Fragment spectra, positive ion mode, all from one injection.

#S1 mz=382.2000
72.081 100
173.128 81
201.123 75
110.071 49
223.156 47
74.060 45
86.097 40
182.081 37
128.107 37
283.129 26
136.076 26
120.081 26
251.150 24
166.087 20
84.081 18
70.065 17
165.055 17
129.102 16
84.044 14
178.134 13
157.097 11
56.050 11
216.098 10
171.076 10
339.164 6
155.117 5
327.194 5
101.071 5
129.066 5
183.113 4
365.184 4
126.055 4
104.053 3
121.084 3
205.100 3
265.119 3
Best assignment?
Ion C18H28N3O6+, likely [M+H]+ of C18H27N3O6; structure open. Elutes at 1.4 min.
Peak formulas, by exact mass: 56.050 = C3H6N+ | 70.065 = C4H8N+ | 72.081 = C4H10N+ | 74.060 = C3H8NO+ | 84.044 = C4H6NO+ | 84.081 = C5H10N+ | 86.097 = C5H12N+ | 101.071 = C4H9N2O+ | 110.071 = C5H8N3+ | 120.081 = C8H10N+ | 128.107 = C7H14NO+ | 129.066 = C5H9N2O2+ | 129.102 = C6H13N2O+ | 136.076 = C8H10NO+ | 155.117 = C8H15N2O+ | 157.097 = C7H13N2O2+ | 165.055 = C9H9O3+ | 166.087 = C9H12NO2+ | 171.076 = C7H11N2O3+ | 173.128 = C8H17N2O2+ | 178.134 = C10H16N3+ | 182.081 = C9H12NO3+ | 183.113 = C9H15N2O2+ | 201.123 = C9H17N2O3+ | 216.098 = C8H14N3O4+ | 223.156 = C13H21NO2+• | 251.150 = C11H23O6+ | 283.129 = C13H19N2O5+ | 327.194 = C16H27N2O5+
Possible structures for C18H27N3O6 [M+H]+ (probability): Val-Thr-Tyr, CC(C)C(N)C(=O)NC(C(=O)NC(Cc1ccc(O)cc1)C(=O)O)C(C)O: 0.52 | Thr-Val-Tyr, CC(C)C(NC(=O)C(N)C(C)O)C(=O)NC(Cc1ccc(O)cc1)C(=O)O: 0.03 | not listed: 0.45

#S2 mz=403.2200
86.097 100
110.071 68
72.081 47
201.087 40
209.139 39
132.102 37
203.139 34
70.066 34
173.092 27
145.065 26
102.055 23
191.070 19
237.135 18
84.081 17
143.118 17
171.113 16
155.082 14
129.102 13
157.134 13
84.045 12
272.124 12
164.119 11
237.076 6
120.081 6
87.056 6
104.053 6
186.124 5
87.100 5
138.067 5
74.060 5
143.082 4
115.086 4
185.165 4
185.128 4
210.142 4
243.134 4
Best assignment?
Ion C17H31N4O7+, likely [M+H]+ of C17H30N4O7; structure open. Elutes at 1.4 min.
Peak formulas, by exact mass: 70.066 = C4H8N+ | 72.081 = C4H10N+ | 74.060 = C3H8NO+ | 84.045 = C4H6NO+ | 84.081 = C5H10N+ | 86.097 = C5H12N+ | 87.056 = C3H7N2O+ | 102.055 = C4H8NO2+ | 110.071 = C5H8N3+ | 115.086 = C5H11N2O+ | 120.081 = C8H10N+ | 129.102 = C6H13N2O+ | 132.102 = C6H14NO2+ | 138.067 = C6H8N3O+ | 143.082 = C6H11N2O2+ | 143.118 = C7H15N2O+ | 145.065 = C10H9O+ | 155.082 = C7H11N2O2+ | 157.134 = C8H17N2O+ | 164.119 = C9H14N3+ | 171.113 = C8H15N2O2+ | 173.092 = C7H13N2O3+ | 185.165 = C10H21N2O+ | 186.124 = C8H16N3O2+ | 191.070 = C11H11O3+ | 201.087 = C8H13N2O4+ | 203.139 = C9H19N2O3+ | 272.124 = C11H18N3O5+

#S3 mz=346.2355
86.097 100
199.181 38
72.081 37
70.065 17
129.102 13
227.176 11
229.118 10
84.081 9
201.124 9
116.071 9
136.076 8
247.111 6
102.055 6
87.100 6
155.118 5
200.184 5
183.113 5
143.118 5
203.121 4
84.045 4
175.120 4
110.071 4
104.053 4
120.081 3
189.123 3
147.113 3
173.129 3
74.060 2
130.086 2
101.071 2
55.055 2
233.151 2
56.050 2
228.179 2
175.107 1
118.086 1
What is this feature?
Ion C16H32N3O5+, likely [M+H]+ of C16H31N3O5; structure open. Class: Polypeptides. Elutes at 1.5 min.
Peak formulas, by exact mass: 70.065 = C4H8N+ | 72.081 = C4H10N+ | 84.045 = C4H6NO+ | 84.081 = C5H10N+ | 86.097 = C5H12N+ | 102.055 = C4H8NO2+ | 116.071 = C5H10NO2+ | 129.102 = C6H13N2O+ | 136.076 = C8H10NO+ | 143.118 = C7H15N2O+ | 155.118 = C8H15N2O+ | 183.113 = C9H15N2O2+ | 199.181 = C11H23N2O+ | 201.124 = C9H17N2O3+ | 227.176 = C12H23N2O2+ | 229.118 = C10H17N2O4+

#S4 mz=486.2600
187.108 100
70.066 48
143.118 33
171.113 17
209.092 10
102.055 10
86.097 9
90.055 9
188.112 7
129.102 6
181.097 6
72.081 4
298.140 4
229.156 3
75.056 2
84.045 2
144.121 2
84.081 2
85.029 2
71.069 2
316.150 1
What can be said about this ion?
Ion C21H36N5O8+, likely [M+H]+ of C21H35N5O8; structure open. Elutes at 1.5 min.
Peak formulas, by exact mass: 70.066 = C4H8N+ | 72.081 = C4H10N+ | 86.097 = C5H12N+ | 90.055 = C3H8NO2+ | 102.055 = C4H8NO2+ | 129.102 = C6H13N2O+ | 143.118 = C7H15N2O+ | 171.113 = C8H15N2O2+ | 181.097 = C9H13N2O2+ | 187.108 = C8H15N2O3+ | 209.092 = C10H13N2O3+ | 298.140 = C13H20N3O5+

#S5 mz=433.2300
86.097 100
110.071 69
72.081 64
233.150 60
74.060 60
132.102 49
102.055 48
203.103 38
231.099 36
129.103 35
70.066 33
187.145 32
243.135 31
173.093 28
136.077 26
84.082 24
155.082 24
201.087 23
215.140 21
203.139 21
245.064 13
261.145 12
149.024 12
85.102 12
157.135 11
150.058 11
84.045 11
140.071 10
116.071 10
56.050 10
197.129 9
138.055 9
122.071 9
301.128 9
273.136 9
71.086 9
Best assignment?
Ion C18H33N4O8+, likely [M+H]+ of C18H32N4O8; structure open. Elutes at 1.5 min.
Peak formulas, by exact mass: 56.050 = C3H6N+ | 70.066 = C4H8N+ | 71.086 = C5H11+ | 72.081 = C4H10N+ | 74.060 = C3H8NO+ | 84.045 = C4H6NO+ | 84.082 = C5H10N+ | 85.102 = C6H13+ | 86.097 = C5H12N+ | 102.055 = C4H8NO2+ | 110.071 = C5H8N3+ | 116.071 = C5H10NO2+ | 122.071 = C6H8N3+ | 129.103 = C6H13N2O+ | 132.102 = C6H14NO2+ | 136.077 = C8H10NO+ | 138.055 = C7H8NO2+ | 140.071 = C7H10NO2+ | 149.024 = C8H5O3+ | 155.082 = C7H11N2O2+ | 157.135 = C8H17N2O+ | 173.093 = C7H13N2O3+ | 187.145 = C9H19N2O2+ | 197.129 = C10H17N2O2+ | 201.087 = C8H13N2O4+ | 203.103 = C8H15N2O4+ | 203.139 = C9H19N2O3+ | 215.140 = C10H19N2O3+ | 231.099 = C9H15N2O5+ | 233.150 = C10H21N2O4+ | 243.135 = C11H19N2O4+ | 261.145 = C11H21N2O5+

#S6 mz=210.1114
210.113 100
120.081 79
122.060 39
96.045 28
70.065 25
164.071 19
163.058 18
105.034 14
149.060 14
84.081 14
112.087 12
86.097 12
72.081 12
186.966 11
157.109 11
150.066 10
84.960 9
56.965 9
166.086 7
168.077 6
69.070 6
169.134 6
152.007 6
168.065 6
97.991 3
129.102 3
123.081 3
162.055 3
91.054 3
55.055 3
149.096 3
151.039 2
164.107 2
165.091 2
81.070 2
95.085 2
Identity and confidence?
Composition C11H16NO3+; not identified further. Elutes at 1.5 min.
Peak formulas, by exact mass: 69.070 = C5H9+ | 70.065 = C4H8N+ | 72.081 = C4H10N+ | 84.081 = C5H10N+ | 86.097 = C5H12N+ | 96.045 = C5H6NO+ | 105.034 = C7H5O+ | 120.081 = C8H10N+ | 122.060 = C7H8NO+ | 149.060 = C9H9O2+ | 164.071 = C9H10NO2+ | 166.086 = C9H12NO2+ | 168.065 = C8H10NO3+ | 210.113 = precursor

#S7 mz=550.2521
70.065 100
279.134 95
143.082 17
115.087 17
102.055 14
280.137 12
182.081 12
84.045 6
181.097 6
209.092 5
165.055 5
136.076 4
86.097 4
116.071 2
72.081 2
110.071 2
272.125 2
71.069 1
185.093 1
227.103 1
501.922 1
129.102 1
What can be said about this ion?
Composition C25H36N5O9+; not identified further. Elutes at 1.5 min.
Peak formulas, by exact mass: 70.065 = C4H8N+ | 84.045 = C4H6NO+ | 86.097 = C5H12N+ | 102.055 = C4H8NO2+ | 115.087 = C5H11N2O+ | 136.076 = C8H10NO+ | 143.082 = C6H11N2O2+ | 165.055 = C9H9O3+ | 181.097 = C9H13N2O2+ | 182.081 = C9H12NO3+ | 209.092 = C10H13N2O3+ | 279.134 = C14H19N2O4+

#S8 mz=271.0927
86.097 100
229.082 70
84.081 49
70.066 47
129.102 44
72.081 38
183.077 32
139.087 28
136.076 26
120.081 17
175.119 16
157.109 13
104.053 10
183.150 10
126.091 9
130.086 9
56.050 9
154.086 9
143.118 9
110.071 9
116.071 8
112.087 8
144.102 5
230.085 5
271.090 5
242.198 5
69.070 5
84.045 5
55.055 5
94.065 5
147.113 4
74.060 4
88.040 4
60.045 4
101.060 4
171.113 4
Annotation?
Composition C11H15N2O6+; not identified further. Elutes at 1.6 min.
Peak formulas, by exact mass: 55.055 = C4H7+ | 56.050 = C3H6N+ | 60.045 = C2H6NO+ | 69.070 = C5H9+ | 70.066 = C4H8N+ | 72.081 = C4H10N+ | 74.060 = C3H8NO+ | 84.045 = C4H6NO+ | 84.081 = C5H10N+ | 86.097 = C5H12N+ | 88.040 = C3H6NO2+ | 94.065 = C6H8N+ | 116.071 = C5H10NO2+ | 120.081 = C8H10N+ | 126.091 = C7H12NO+ | 130.086 = C6H12NO2+ | 136.076 = C8H10NO+ | 139.087 = C7H11N2O+ | 154.086 = C8H12NO2+ | 183.077 = C8H11N2O3+ | 229.082 = C9H13N2O5+ | 271.090 = precursor

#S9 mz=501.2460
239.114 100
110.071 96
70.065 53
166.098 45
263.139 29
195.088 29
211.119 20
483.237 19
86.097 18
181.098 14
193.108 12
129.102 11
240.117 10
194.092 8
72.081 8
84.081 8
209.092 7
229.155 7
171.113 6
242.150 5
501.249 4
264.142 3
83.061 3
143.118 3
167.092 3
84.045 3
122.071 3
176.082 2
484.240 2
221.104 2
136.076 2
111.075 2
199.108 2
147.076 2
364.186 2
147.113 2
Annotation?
Ion C24H33N6O6+, likely [M+H]+ of C24H32N6O6; structure open. Class: Polypeptides. Elutes at 1.7 min.
Peak formulas, by exact mass: 70.065 = C4H8N+ | 72.081 = C4H10N+ | 84.081 = C5H10N+ | 86.097 = C5H12N+ | 110.071 = C5H8N3+ | 129.102 = C6H13N2O+ | 166.098 = C8H12N3O+ | 171.113 = C8H15N2O2+ | 181.098 = C9H13N2O2+ | 194.092 = C9H12N3O2+ | 209.092 = C10H13N2O3+ | 229.155 = C11H21N2O3+ | 239.114 = C10H15N4O3+ | 242.150 = C11H20N3O3+ | 263.139 = C14H19N2O3+ | 483.237 = C24H31N6O5+ | 501.249 = precursor
Possible structures for C24H32N6O6 [M+H]+ (probability): CC(O)C(NC(=O)C(N)Cc1cnc[nH]1)C(=O)N1CCCC1C(=O)NC(Cc1ccccc1)C(=O)O (in silico): 0.21 | not listed: 0.79

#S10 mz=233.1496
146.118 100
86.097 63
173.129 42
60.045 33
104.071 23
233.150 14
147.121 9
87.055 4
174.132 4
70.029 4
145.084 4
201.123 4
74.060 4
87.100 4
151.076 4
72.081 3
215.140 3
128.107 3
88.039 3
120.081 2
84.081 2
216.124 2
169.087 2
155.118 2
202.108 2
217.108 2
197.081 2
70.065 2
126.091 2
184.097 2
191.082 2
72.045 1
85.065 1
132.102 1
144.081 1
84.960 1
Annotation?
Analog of Ser-Ile (CCC(C)C(NC(=O)C(N)CO)C(=O)O); mass difference +14.0157, +CH2. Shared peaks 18, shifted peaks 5. Ion C10H21N2O4+, neutral C10H20N2O4. Reads as one more CH2 (methylated form or homolog). The scaffold is a hypothesis. Elutes at 1.7 min.
Peak formulas, by exact mass: 60.045 = C2H6NO+ | 70.065 = C4H8N+ | 72.081 = C4H10N+ | 74.060 = C3H8NO+ | 84.081 = C5H10N+ | 86.097 = C5H12N+ | 87.055 = C3H7N2O+ | 88.039 = C3H6NO2+ | 126.091 = C7H12NO+ | 128.107 = C7H14NO+ | 132.102 = C6H14NO2+ | 146.118 = C7H16NO2+ | 155.118 = C8H15N2O+ | 173.129 = C8H17N2O2+ | 201.123 = C9H17N2O3+ | 202.108 = C9H16NO4+ | 215.140 = C10H19N2O3+ | 216.124 = C10H18NO4+ | 233.150 = precursor

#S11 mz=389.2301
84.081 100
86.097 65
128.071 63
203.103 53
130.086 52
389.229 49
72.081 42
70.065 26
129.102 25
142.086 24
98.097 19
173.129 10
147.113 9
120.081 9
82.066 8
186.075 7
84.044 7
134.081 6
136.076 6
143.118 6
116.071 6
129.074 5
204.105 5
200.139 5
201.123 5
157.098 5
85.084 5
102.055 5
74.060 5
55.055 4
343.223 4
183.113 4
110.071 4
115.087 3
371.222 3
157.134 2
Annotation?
Ion C18H33N2O7+, likely [M+H]+ of C18H32N2O7; structure open. Class: Carboxylic acids and derivatives. Elutes at 1.7 min.
Peak formulas, by exact mass: 55.055 = C4H7+ | 70.065 = C4H8N+ | 72.081 = C4H10N+ | 74.060 = C3H8NO+ | 82.066 = C5H8N+ | 84.044 = C4H6NO+ | 84.081 = C5H10N+ | 86.097 = C5H12N+ | 98.097 = C6H12N+ | 102.055 = C4H8NO2+ | 116.071 = C5H10NO2+ | 120.081 = C8H10N+ | 128.071 = C6H10NO2+ | 129.102 = C6H13N2O+ | 130.086 = C6H12NO2+ | 134.081 = C5H12NO3+ | 136.076 = C8H10NO+ | 142.086 = C7H12NO2+ | 143.118 = C7H15N2O+ | 147.113 = C6H15N2O2+ | 157.098 = C7H13N2O2+ | 173.129 = C8H17N2O2+ | 186.075 = C8H12NO4+ | 201.123 = C9H17N2O3+ | 203.103 = C8H15N2O4+ | 343.223 = C17H31N2O5+ | 389.229 = precursor

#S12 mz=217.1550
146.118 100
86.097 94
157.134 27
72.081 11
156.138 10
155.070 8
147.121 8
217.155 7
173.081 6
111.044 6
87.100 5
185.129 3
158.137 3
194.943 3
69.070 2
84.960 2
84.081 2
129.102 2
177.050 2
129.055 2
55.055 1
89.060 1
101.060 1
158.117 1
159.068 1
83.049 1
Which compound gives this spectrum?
Ion C10H21N2O3+, likely [M+H]+ of C10H20N2O3; structure open. Class: Carboxylic acids and derivatives. Elutes at 1.8 min.
Peak formulas, by exact mass: 72.081 = C4H10N+ | 86.097 = C5H12N+ | 111.044 = C6H7O2+ | 146.118 = C7H16NO2+ | 156.138 = C9H18NO+ | 157.134 = C8H17N2O+ | 217.155 = precursor

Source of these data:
Sample origin: Rattus norvegicus
Instrument: Q Exactive
Run details: material: feces
Study: ONR RatStudy
